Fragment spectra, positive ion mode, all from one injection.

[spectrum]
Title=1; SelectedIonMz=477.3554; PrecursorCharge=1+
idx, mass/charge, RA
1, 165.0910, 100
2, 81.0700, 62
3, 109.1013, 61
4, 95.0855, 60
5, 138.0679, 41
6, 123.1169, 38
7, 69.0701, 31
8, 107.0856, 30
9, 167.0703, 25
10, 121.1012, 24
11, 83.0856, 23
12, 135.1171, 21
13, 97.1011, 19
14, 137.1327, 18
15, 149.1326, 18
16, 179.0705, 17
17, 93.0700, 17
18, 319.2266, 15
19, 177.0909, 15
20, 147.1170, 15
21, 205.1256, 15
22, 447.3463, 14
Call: Ion formula C29H49O5+; adduct and structure open. Another ion of the same compound would help confirm this. Estimated probability 0.95. Observed at 343 s.
Assigned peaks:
447.3463 C28H47O4+ (loss of CH2O)
319.2266 C20H31O3+ (loss of C9H18O2)
179.0705 C10H11O3+
177.0909 C11H13O2+
167.0703 C9H11O3+
165.0910 C10H13O2+
149.1326 C11H17+
147.1170 C11H15+
138.0679 C8H10O2+•
137.1327 C10H17+
135.1171 C10H15+
123.1169 C9H15+
121.1012 C9H13+
109.1013 C8H13+
107.0856 C8H11+
97.1011 C7H13+
95.0855 C7H11+
93.0700 C7H9+
83.0856 C6H11+
81.0700 C6H9+
69.0701 C5H9+

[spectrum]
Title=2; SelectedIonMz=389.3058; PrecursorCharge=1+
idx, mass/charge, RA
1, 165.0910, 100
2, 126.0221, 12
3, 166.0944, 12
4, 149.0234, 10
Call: C25H41O3+; most likely C25H40O3 as [M+H]+. No structure assigned. Class: Benzopyrans. Estimated probability 0.90. Observed at 345 s.
Possible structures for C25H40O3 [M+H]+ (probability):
CC(=O)C(C)CCCC(C)CCCC1(C)CCc2c(C)c(O)c(C)c(C)c2O1 0.45
CCCCCCCCCCC1(C)CCc2c(C)c(OC(C)=O)c(C)c(C)c2O1 0.04
Cc1c(C)c2c(c(C)c1O)CCC(C)(CCCC(C)CCCC(C)CC=O)O2 (in silico) 0.03
something else 0.48
Assigned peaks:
165.0910 C10H13O2+
149.0234 C8H5O3+

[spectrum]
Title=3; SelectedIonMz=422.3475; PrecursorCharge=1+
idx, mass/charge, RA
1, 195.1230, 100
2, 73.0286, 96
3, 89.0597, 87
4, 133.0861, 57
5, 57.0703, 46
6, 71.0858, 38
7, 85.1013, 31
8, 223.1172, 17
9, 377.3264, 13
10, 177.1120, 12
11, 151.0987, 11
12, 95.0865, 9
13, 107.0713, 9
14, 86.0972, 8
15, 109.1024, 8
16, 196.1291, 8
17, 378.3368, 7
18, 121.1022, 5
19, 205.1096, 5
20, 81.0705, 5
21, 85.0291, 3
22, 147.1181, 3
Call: C22H48NO6+; most likely C22H44O6 as [M+NH4]+. No structure assigned. Estimated probability 0.92. Observed at 346 s.
Possible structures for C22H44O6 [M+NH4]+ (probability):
CCCCCCCCCCCCCOCCOCCOCCOCCOC=O (in silico) 0.20
something else 0.80
Assigned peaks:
377.3264 C21H45O5+ (loss of CH3NO)
223.1172 C9H19O6+ (loss of C13H29N)
195.1230 C8H19O5+
151.0987 C9H13NO+•
121.1022 C9H13+
107.0713 C4H11O3+
95.0865 C7H11+
85.1013 C6H13+
81.0705 C6H9+
73.0286 C3H5O2+
71.0858 C5H11+
57.0703 C4H9+

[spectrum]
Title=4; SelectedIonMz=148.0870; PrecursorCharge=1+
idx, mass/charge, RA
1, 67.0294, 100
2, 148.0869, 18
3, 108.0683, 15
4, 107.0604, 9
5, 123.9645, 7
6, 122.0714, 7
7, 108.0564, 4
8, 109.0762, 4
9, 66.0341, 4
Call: Ion formula C8H10N3+; adduct and structure open. Estimated probability 1.00. Observed at 346 s.
Assigned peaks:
148.0869 precursor
122.0714 C6H8N3+ (loss of C2H2)
108.0683 C6H8N2+•
108.0564 C5H6N3+ (loss of C3H4)
107.0604 C6H7N2+ (loss of C2H3N)
67.0294 C3H3N2+ (loss of C5H7N)

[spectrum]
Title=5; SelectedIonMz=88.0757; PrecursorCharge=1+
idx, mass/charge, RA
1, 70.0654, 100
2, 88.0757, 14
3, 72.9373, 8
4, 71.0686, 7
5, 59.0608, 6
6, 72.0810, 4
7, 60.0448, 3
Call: C4H10NO+; most likely C4H9NO as [M+H]+. No structure assigned. Estimated probability 0.99. Observed at 348 s.
Possible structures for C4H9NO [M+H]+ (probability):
4-Aminobutanal, NCCCC=O 0.13
something else 0.87
Assigned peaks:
88.0757 precursor
70.0654 C4H8N+ (loss of H2O)

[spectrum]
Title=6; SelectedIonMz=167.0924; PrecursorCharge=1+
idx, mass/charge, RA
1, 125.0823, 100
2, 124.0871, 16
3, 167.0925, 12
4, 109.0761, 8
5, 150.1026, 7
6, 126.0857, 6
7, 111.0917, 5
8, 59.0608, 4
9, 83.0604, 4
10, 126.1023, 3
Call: C7H11N4O+; most likely C7H10N4O as [M+H]+. No structure assigned. Class: Organonitrogen compounds. Estimated probability 0.95. Observed at 349 s.
Possible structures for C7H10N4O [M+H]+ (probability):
CC(=O)Nc1nc(C)nc(C)n1 (in silico) 0.06
CC(=O)Nc1nnc(C)c(C)n1 (in silico) 0.05
N-[6-(methylamino)pyrimidin-4-yl]acetamide, CNc1cc(NC(C)=O)ncn1 0.04
something else 0.85
Assigned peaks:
167.0925 precursor
125.0823 C5H9N4+ (loss of C2H2O)
124.0871 C6H10N3+ (loss of HNCO)
111.0917 C6H11N2+ (loss of CN2O)
109.0761 C6H9N2+ (loss of CH2N2O)

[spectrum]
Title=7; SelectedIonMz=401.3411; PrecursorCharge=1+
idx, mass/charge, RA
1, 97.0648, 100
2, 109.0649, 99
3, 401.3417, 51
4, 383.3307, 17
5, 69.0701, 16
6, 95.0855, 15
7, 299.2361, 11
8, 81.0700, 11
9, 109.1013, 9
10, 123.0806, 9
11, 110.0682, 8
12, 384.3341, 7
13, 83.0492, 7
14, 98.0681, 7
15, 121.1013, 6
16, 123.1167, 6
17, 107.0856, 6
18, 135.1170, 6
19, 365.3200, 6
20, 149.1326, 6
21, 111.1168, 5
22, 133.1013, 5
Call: C27H45O2+; most likely C27H44O2 as [M+H]+. No structure assigned. Class: Steroids and steroid derivatives. Estimated probability 0.96. Observed at 349 s.
Possible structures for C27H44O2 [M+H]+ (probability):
CC(C)CC(O)CC(C)C1CCC2C3CCC4=CC(=O)CCC4(C)C3CCC12C 0.23
3-oxocholest-4-en-26-ol, CC(CO)CCCC(C)C1CCC2C3CCC4=CC(=O)CCC4(C)C3CCC12C 0.08
CC(CCCC(C)(C)O)C1CCC2C3CC=C4CC(=O)CCC4(C)C3CCC12C 0.03
something else 0.66
Assigned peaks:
401.3417 precursor
383.3307 C27H43O+ (loss of H2O)
365.3200 C27H41+ (loss of 2 H2O)
299.2361 C21H31O+ (loss of C6H14O)
149.1326 C11H17+
135.1170 C10H15+
133.1013 C10H13+
123.1167 C9H15+
123.0806 C8H11O+
121.1013 C9H13+
111.1168 C8H15+
109.1013 C8H13+
109.0649 C7H9O+
107.0856 C8H11+
97.0648 C6H9O+
95.0855 C7H11+
83.0492 C5H7O+
81.0700 C6H9+
69.0701 C5H9+

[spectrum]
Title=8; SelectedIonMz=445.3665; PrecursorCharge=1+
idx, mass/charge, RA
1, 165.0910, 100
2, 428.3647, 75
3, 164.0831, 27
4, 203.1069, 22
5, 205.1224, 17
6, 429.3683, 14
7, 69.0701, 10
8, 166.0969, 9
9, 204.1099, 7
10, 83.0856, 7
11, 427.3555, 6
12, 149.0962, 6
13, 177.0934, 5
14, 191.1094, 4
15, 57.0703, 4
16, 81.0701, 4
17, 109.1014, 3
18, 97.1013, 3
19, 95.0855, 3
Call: Ion formula C29H49O3+; adduct and structure open. Class: Prenol lipids. Estimated probability 1.00. Observed at 356 s.
Assigned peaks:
428.3647 C29H48O2+•
427.3555 C29H47O2+ (loss of H2O)
205.1224 C13H17O2+
203.1069 C13H15O2+
165.0910 C10H13O2+
164.0831 C10H12O2+•
149.0962 C10H13O+
83.0856 C6H11+
69.0701 C5H9+

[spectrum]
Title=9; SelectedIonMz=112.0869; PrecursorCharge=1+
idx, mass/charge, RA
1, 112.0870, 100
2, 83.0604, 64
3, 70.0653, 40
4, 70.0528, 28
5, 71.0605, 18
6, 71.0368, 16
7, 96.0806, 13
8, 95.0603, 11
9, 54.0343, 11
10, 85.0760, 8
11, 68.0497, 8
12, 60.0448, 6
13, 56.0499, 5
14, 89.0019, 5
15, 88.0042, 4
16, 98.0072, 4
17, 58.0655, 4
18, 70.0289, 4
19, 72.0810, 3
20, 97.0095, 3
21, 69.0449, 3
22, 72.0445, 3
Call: C5H10N3+; most likely C5H9N3 as [M+H]+. No structure assigned. Estimated probability 0.92. Observed at 357 s.
Assigned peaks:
112.0870 precursor
95.0603 C5H7N2+ (loss of NH3)
85.0760 C4H9N2+ (loss of HCN)
83.0604 C4H7N2+ (loss of CH3N)
72.0810 C4H10N+ (loss of CN2)
71.0605 C3H7N2+ (loss of C2H3N)
70.0653 C4H8N+ (loss of CH2N2)
69.0449 C3H5N2+ (loss of C2H5N)
68.0497 C4H6N+ (loss of CH4N2)
58.0655 C3H8N+ (loss of C2H2N2)
56.0499 C3H6N+ (loss of C2H4N2)
54.0343 C3H4N+ (loss of C2H6N2)

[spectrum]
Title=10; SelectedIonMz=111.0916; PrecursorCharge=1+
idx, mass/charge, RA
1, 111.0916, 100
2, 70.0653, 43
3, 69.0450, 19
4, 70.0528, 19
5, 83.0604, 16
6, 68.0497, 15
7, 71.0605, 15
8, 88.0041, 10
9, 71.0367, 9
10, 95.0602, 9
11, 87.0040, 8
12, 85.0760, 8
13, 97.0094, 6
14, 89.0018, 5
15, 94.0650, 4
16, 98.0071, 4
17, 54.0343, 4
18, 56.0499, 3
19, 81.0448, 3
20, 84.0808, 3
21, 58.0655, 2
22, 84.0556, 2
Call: Ion formula C6H11N2+; adduct and structure open. Estimated probability 1.00. Observed at 357 s.
Assigned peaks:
111.0916 precursor
95.0602 C5H7N2+ (loss of CH4)
94.0650 C6H8N+ (loss of NH3)
85.0760 C4H9N2+ (loss of C2H2)
84.0808 C5H10N+ (loss of HCN)
83.0604 C4H7N2+ (loss of C2H4)
81.0448 C4H5N2+ (loss of C2H6)
71.0605 C3H7N2+ (loss of C3H4)
70.0653 C4H8N+ (loss of C2H3N)
69.0450 C3H5N2+ (loss of C3H6)
68.0497 C4H6N+ (loss of C2H5N)
58.0655 C3H8N+ (loss of C3H3N)
56.0499 C3H6N+ (loss of C3H5N)
54.0343 C3H4N+ (loss of C3H7N)

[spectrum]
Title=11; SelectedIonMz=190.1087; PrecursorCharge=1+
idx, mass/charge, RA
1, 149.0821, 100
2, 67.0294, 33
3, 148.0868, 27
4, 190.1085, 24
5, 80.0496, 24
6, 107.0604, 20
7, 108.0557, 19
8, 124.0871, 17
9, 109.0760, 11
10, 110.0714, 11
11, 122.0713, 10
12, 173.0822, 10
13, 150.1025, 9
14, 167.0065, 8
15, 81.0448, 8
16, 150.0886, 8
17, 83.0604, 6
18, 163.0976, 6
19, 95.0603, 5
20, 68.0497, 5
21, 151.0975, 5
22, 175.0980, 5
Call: Ion formula C9H12N5+; adduct and structure open. Estimated probability 0.99. Observed at 358 s.
Assigned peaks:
190.1085 precursor
173.0822 C9H9N4+ (loss of NH3)
163.0976 C8H11N4+ (loss of HCN)
151.0975 C7H11N4+ (loss of C2HN)
150.1025 C8H12N3+ (loss of CN2)
149.0821 C7H9N4+ (loss of C2H3N)
148.0868 C8H10N3+ (loss of CH2N2)
124.0871 C6H10N3+ (loss of C3H2N2)
122.0713 C6H8N3+ (loss of C3H4N2)
110.0714 C5H8N3+ (loss of C4H4N2)
109.0760 C6H9N2+ (loss of C3H3N3)
108.0557 C5H6N3+ (loss of C4H6N2)
107.0604 C6H7N2+ (loss of C3H5N3)
95.0603 C5H7N2+ (loss of C4H5N3)
83.0604 C4H7N2+ (loss of C5H5N3)
81.0448 C4H5N2+ (loss of C5H7N3)
80.0496 C5H6N+ (loss of C4H6N4)
68.0497 C4H6N+ (loss of C5H6N4)
67.0294 C3H3N2+ (loss of C6H9N3)

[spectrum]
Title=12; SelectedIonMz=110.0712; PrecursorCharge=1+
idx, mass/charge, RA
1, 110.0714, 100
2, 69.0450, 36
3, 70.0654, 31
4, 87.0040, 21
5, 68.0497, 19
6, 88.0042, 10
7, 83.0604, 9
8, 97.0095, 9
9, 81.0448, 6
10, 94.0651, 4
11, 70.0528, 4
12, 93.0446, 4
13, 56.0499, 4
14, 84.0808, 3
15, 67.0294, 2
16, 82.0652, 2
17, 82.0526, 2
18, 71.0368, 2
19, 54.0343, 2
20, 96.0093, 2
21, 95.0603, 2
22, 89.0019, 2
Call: Ion formula C5H8N3+; adduct and structure open. Estimated probability 1.00. Observed at 359 s.
Assigned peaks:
110.0714 precursor
93.0446 C5H5N2+ (loss of NH3)
83.0604 C4H7N2+ (loss of HCN)
81.0448 C4H5N2+ (loss of CH3N)
70.0654 C4H8N+ (loss of CN2)
69.0450 C3H5N2+ (loss of C2H3N)
68.0497 C4H6N+ (loss of CH2N2)
67.0294 C3H3N2+ (loss of C2H5N)
56.0499 C3H6N+ (loss of C2H2N2)
54.0343 C3H4N+ (loss of C2H4N2)

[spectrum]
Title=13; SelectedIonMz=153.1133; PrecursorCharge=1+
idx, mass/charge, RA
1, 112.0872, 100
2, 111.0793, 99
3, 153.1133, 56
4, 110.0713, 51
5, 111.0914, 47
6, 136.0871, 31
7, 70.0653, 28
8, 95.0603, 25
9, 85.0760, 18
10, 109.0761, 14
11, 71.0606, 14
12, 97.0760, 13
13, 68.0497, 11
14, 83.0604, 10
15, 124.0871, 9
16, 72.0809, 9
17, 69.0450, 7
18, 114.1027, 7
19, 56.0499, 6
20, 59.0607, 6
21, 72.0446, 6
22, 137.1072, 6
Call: Ion formula C7H13N4+; adduct and structure open. Estimated probability 0.98. Observed at 359 s.
Assigned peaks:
153.1133 precursor
136.0871 C7H10N3+ (loss of NH3)
124.0871 C6H10N3+ (loss of CH3N)
114.1027 C5H12N3+ (loss of C2HN)
112.0872 C5H10N3+ (loss of C2H3N)
111.0914 C6H11N2+ (loss of CH2N2)
110.0713 C5H8N3+ (loss of C2H5N)
109.0761 C6H9N2+ (loss of CH4N2)
97.0760 C5H9N2+ (loss of C2H4N2)
95.0603 C5H7N2+ (loss of C2H6N2)
85.0760 C4H9N2+ (loss of C3H4N2)
83.0604 C4H7N2+ (loss of C3H6N2)
72.0809 C4H10N+ (loss of C3H3N3)
71.0606 C3H7N2+ (loss of C4H6N2)
70.0653 C4H8N+ (loss of C3H5N3)
69.0450 C3H5N2+ (loss of C4H8N2)
68.0497 C4H6N+ (loss of C3H7N3)
59.0607 C2H7N2+ (loss of C5H6N2)
56.0499 C3H6N+ (loss of C4H7N3)

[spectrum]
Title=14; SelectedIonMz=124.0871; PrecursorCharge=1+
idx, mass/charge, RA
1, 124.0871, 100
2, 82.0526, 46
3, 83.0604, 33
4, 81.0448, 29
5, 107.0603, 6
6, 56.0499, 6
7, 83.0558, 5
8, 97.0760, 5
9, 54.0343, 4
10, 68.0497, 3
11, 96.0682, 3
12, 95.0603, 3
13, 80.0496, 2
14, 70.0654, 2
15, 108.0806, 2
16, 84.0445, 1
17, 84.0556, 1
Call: Ion formula C6H10N3+; adduct and structure open. Estimated probability 1.00. Observed at 360 s.
Assigned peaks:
124.0871 precursor
107.0603 C6H7N2+ (loss of NH3)
97.0760 C5H9N2+ (loss of HCN)
95.0603 C5H7N2+ (loss of CH3N)
83.0604 C4H7N2+ (loss of C2H3N)
81.0448 C4H5N2+ (loss of C2H5N)
80.0496 C5H6N+ (loss of CH4N2)
70.0654 C4H8N+ (loss of C2H2N2)
68.0497 C4H6N+ (loss of C2H4N2)
56.0499 C3H6N+ (loss of C3H4N2)
54.0343 C3H4N+ (loss of C3H6N2)

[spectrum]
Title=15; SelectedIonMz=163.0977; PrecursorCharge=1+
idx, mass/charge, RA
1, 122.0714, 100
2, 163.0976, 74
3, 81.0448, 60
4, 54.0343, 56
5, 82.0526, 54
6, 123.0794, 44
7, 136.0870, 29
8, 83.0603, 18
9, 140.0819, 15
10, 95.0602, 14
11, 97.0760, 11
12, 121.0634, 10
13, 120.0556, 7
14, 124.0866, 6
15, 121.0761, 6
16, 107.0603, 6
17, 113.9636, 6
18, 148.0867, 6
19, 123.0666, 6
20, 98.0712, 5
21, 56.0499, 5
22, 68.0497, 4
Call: Ion formula C8H11N4+; adduct and structure open. Estimated probability 1.00. Observed at 362 s.
Assigned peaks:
163.0976 precursor
136.0870 C7H10N3+ (loss of HCN)
124.0866 C6H10N3+ (loss of C2HN)
123.0794 C6H9N3+•
123.0666 C5H7N4+ (loss of C3H4)
122.0714 C6H8N3+ (loss of C2H3N)
121.0761 C7H9N2+ (loss of CH2N2)
121.0634 C6H7N3+•
120.0556 C6H6N3+ (loss of C2H5N)
107.0603 C6H7N2+ (loss of C2H4N2)
98.0712 C4H8N3+ (loss of C4H3N)
97.0760 C5H9N2+ (loss of C3H2N2)
95.0602 C5H7N2+ (loss of C3H4N2)
83.0603 C4H7N2+ (loss of C4H4N2)
81.0448 C4H5N2+ (loss of C4H6N2)
68.0497 C4H6N+ (loss of C4H5N3)
56.0499 C3H6N+ (loss of C5H5N3)
54.0343 C3H4N+ (loss of C5H7N3)

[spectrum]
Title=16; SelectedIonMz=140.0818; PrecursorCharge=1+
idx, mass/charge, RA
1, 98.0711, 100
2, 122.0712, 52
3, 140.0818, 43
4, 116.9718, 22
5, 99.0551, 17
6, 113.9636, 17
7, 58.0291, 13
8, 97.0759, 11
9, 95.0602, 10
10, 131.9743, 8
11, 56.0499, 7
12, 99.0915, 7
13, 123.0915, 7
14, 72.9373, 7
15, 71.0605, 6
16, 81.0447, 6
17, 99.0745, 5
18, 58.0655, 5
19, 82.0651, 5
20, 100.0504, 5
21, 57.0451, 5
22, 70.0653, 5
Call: Ion formula C6H10N3O+; adduct and structure open. Estimated probability 0.99. Observed at 364 s.
Assigned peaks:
140.0818 precursor
122.0712 C6H8N3+ (loss of H2O)
100.0504 C3H6N3O+ (loss of C3H4)
99.0551 C4H7N2O+ (loss of C2H3N)
98.0711 C4H8N3+ (loss of C2H2O)
97.0759 C5H9N2+ (loss of HNCO)
95.0602 C5H7N2+ (loss of CH3NO)
82.0651 C5H8N+ (loss of CH2N2O)
81.0447 C4H5N2+ (loss of C2H5NO)
71.0605 C3H7N2+ (loss of C3H3NO)
70.0653 C4H8N+ (loss of C2H2N2O)
58.0655 C3H8N+ (loss of C3H2N2O)
58.0291 C2H4NO+ (loss of C4H6N2)
57.0451 C2H5N2+ (loss of C4H5NO)
56.0499 C3H6N+ (loss of C3H4N2O)

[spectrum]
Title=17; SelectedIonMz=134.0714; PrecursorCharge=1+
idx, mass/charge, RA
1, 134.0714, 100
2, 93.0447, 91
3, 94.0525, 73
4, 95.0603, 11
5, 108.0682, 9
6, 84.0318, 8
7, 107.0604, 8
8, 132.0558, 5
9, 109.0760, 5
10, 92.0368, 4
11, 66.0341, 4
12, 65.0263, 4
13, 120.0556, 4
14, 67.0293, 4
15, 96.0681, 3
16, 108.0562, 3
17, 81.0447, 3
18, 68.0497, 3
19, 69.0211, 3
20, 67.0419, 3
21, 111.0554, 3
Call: Ion formula C7H8N3+; adduct and structure open. Estimated probability 1.00. Observed at 365 s.
Assigned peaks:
134.0714 precursor
120.0556 C6H6N3+ (loss of CH2)
107.0604 C6H7N2+ (loss of HCN)
95.0603 C5H7N2+ (loss of C2HN)
94.0525 C5H6N2+•
93.0447 C5H5N2+ (loss of C2H3N)
66.0341 C4H4N+ (loss of C3H4N2)

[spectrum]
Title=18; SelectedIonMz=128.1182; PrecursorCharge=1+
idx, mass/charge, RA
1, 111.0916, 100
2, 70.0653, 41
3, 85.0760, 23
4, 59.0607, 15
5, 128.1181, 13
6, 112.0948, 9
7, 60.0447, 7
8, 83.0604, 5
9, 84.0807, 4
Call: Ion formula C6H14N3+; adduct and structure open. Estimated probability 1.00. Observed at 365 s.
Possible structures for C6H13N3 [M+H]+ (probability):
2-(2-methyl-4,5-dihydroimidazol-1-yl)ethanamine, CC1=NCCN1CCN 0.10
something else 0.90
Assigned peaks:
128.1181 precursor
111.0916 C6H11N2+ (loss of NH3)
85.0760 C4H9N2+ (loss of C2H5N)
84.0807 C5H10N+ (loss of CH4N2)
83.0604 C4H7N2+ (loss of C2H7N)
70.0653 C4H8N+ (loss of C2H6N2)
59.0607 C2H7N2+ (loss of C4H7N)

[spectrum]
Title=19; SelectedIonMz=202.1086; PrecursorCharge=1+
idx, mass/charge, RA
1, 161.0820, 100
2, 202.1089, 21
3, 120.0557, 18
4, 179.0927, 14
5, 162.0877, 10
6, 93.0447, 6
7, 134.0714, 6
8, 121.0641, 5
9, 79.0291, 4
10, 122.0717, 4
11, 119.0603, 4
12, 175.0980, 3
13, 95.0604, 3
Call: Ion formula C10H12N5+; adduct and structure open. Estimated probability 0.99. Observed at 369 s.
Assigned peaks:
202.1089 precursor
161.0820 C8H9N4+ (loss of C2H3N)
134.0714 C7H8N3+ (loss of C3H4N2)
120.0557 C6H6N3+ (loss of C4H6N2)
93.0447 C5H5N2+ (loss of C5H7N3)
79.0291 C4H3N2+ (loss of C6H9N3)

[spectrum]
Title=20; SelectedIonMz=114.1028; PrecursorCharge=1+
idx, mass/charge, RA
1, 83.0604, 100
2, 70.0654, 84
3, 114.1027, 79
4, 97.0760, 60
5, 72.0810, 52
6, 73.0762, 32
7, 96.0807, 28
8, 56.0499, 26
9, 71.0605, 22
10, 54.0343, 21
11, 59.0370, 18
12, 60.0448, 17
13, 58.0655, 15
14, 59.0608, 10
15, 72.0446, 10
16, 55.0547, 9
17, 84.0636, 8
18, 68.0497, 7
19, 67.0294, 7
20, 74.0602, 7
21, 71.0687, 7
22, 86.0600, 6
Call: Ion formula C5H12N3+; adduct and structure open. Estimated probability 1.00. Observed at 374 s.
Assigned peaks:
114.1027 precursor
97.0760 C5H9N2+ (loss of NH3)
83.0604 C4H7N2+ (loss of CH5N)
73.0762 C3H9N2+ (loss of C2H3N)
72.0810 C4H10N+ (loss of CH2N2)
71.0605 C3H7N2+ (loss of C2H5N)
70.0654 C4H8N+ (loss of CH4N2)
68.0497 C4H6N+ (loss of CH6N2)
59.0608 C2H7N2+ (loss of C3H5N)
58.0655 C3H8N+ (loss of C2H4N2)
56.0499 C3H6N+ (loss of C2H6N2)
55.0547 C4H7+ (loss of CH5N3)
54.0343 C3H4N+ (loss of C2H8N2)

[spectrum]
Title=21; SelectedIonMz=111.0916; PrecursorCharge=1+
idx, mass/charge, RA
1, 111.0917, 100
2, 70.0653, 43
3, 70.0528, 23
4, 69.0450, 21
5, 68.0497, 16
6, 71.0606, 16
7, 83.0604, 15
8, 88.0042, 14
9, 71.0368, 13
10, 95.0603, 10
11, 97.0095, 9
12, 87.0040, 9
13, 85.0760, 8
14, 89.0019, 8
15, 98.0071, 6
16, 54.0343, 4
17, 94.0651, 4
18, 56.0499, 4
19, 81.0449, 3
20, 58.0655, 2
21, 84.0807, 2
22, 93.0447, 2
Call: Ion formula C6H11N2+; adduct and structure open. Estimated probability 1.00. Observed at 378 s.
Assigned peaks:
111.0917 precursor
95.0603 C5H7N2+ (loss of CH4)
94.0651 C6H8N+ (loss of NH3)
85.0760 C4H9N2+ (loss of C2H2)
84.0807 C5H10N+ (loss of HCN)
83.0604 C4H7N2+ (loss of C2H4)
81.0449 C4H5N2+ (loss of C2H6)
71.0606 C3H7N2+ (loss of C3H4)
70.0653 C4H8N+ (loss of C2H3N)
69.0450 C3H5N2+ (loss of C3H6)
68.0497 C4H6N+ (loss of C2H5N)
58.0655 C3H8N+ (loss of C3H3N)
56.0499 C3H6N+ (loss of C3H5N)
54.0343 C3H4N+ (loss of C3H7N)

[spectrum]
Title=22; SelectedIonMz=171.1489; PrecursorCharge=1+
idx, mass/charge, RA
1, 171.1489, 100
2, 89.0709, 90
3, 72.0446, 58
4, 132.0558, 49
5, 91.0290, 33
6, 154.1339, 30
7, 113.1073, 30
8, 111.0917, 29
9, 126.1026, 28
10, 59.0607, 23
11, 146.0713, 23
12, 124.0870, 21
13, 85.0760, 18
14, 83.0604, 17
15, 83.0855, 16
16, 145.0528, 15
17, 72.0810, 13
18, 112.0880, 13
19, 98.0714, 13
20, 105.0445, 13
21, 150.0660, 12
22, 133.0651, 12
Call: C9H19N2O+; most likely C9H18N2O as [M+H]+. No structure assigned. Estimated probability 0.96. Observed at 383 s.
Possible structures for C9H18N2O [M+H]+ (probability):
3-Cyclohexyl-1,1-dimethylurea, CN(C)C(=O)NC1CCCCC1 0.14
something else 0.86
Assigned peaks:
171.1489 precursor
113.1073 C6H13N2+ (loss of C3H6O)
111.0917 C6H11N2+ (loss of C3H8O)
89.0709 C3H9N2O+ (loss of C6H10)
85.0760 C4H9N2+ (loss of C5H10O)
83.0855 C6H11+ (loss of C3H8N2O)
83.0604 C4H7N2+ (loss of C5H12O)
72.0810 C4H10N+ (loss of C5H9NO)
72.0446 C3H6NO+ (loss of C6H13N)
59.0607 C2H7N2+ (loss of C7H12O)

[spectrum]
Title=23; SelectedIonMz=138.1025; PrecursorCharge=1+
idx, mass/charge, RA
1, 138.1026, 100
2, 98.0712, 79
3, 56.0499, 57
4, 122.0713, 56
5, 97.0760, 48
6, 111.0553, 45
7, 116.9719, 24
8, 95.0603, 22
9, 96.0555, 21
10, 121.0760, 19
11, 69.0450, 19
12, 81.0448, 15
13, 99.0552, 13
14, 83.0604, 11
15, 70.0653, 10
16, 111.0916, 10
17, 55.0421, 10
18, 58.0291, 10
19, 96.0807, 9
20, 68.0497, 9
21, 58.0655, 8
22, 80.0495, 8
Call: Ion formula C7H12N3+; adduct and structure open. Estimated probability 0.96. Observed at 388 s.
Assigned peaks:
138.1026 precursor
122.0713 C6H8N3+ (loss of CH4)
121.0760 C7H9N2+ (loss of NH3)
111.0916 C6H11N2+ (loss of HCN)
98.0712 C4H8N3+ (loss of C3H4)
97.0760 C5H9N2+ (loss of C2H3N)
96.0807 C6H10N+ (loss of CH2N2)
96.0555 C4H6N3+ (loss of C3H6)
95.0603 C5H7N2+ (loss of C2H5N)
83.0604 C4H7N2+ (loss of C3H5N)
81.0448 C4H5N2+ (loss of C3H7N)
80.0495 C5H6N+ (loss of C2H6N2)
70.0653 C4H8N+ (loss of C3H4N2)
69.0450 C3H5N2+ (loss of C4H7N)
68.0497 C4H6N+ (loss of C3H6N2)
58.0655 C3H8N+ (loss of C4H4N2)
56.0499 C3H6N+ (loss of C4H6N2)

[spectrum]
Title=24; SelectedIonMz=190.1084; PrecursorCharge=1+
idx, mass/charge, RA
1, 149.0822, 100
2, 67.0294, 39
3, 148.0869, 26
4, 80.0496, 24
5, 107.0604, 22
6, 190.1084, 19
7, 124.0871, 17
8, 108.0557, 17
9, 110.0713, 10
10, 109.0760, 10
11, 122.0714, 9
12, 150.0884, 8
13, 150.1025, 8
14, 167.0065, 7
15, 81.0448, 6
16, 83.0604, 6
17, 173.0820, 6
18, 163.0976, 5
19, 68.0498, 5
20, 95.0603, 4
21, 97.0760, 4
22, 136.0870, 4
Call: Ion formula C9H12N5+; adduct and structure open. Estimated probability 0.99. Observed at 389 s.
Assigned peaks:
190.1084 precursor
173.0820 C9H9N4+ (loss of NH3)
163.0976 C8H11N4+ (loss of HCN)
150.1025 C8H12N3+ (loss of CN2)
149.0822 C7H9N4+ (loss of C2H3N)
148.0869 C8H10N3+ (loss of CH2N2)
136.0870 C7H10N3+ (loss of C2H2N2)
124.0871 C6H10N3+ (loss of C3H2N2)
122.0714 C6H8N3+ (loss of C3H4N2)
110.0713 C5H8N3+ (loss of C4H4N2)
109.0760 C6H9N2+ (loss of C3H3N3)
108.0557 C5H6N3+ (loss of C4H6N2)
107.0604 C6H7N2+ (loss of C3H5N3)
97.0760 C5H9N2+ (loss of C4H3N3)
95.0603 C5H7N2+ (loss of C4H5N3)
83.0604 C4H7N2+ (loss of C5H5N3)
81.0448 C4H5N2+ (loss of C5H7N3)
80.0496 C5H6N+ (loss of C4H6N4)
68.0498 C4H6N+ (loss of C5H6N4)
67.0294 C3H3N2+ (loss of C6H9N3)

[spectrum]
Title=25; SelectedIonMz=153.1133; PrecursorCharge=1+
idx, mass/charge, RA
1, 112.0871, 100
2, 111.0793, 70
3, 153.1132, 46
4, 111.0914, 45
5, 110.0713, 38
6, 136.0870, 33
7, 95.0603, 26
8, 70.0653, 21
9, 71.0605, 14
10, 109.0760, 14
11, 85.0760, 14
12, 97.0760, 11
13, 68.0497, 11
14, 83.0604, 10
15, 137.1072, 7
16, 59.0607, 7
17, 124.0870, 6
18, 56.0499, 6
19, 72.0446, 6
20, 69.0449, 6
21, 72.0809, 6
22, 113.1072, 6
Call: Ion formula C7H13N4+; adduct and structure open. Estimated probability 0.98. Observed at 391 s.
Assigned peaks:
153.1132 precursor
136.0870 C7H10N3+ (loss of NH3)
124.0870 C6H10N3+ (loss of CH3N)
113.1072 C6H13N2+ (loss of CN2)
112.0871 C5H10N3+ (loss of C2H3N)
111.0914 C6H11N2+ (loss of CH2N2)
110.0713 C5H8N3+ (loss of C2H5N)
109.0760 C6H9N2+ (loss of CH4N2)
97.0760 C5H9N2+ (loss of C2H4N2)
95.0603 C5H7N2+ (loss of C2H6N2)
85.0760 C4H9N2+ (loss of C3H4N2)
83.0604 C4H7N2+ (loss of C3H6N2)
72.0809 C4H10N+ (loss of C3H3N3)
71.0605 C3H7N2+ (loss of C4H6N2)
70.0653 C4H8N+ (loss of C3H5N3)
69.0449 C3H5N2+ (loss of C4H8N2)
68.0497 C4H6N+ (loss of C3H7N3)
59.0607 C2H7N2+ (loss of C5H6N2)
56.0499 C3H6N+ (loss of C4H7N3)

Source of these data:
Organism: Mus musculus
MS platform: Q-Exactive
Preparation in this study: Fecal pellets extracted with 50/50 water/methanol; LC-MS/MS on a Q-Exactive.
Sample: dose: 8 weeks; treatment: intermittent hypoxia (IHH); medium: high-fat diet; setting: In chamber; time: collection 13; genotype: LDLR knockout; latitude and longitude as deposited: 32.84 N, 117.26 W; cage: 1; material: feces; extract: 50/50 water/methanol
Project: Mouse Fecal Metabolites
Tags: Mouse, Fecal, Feces
Accession: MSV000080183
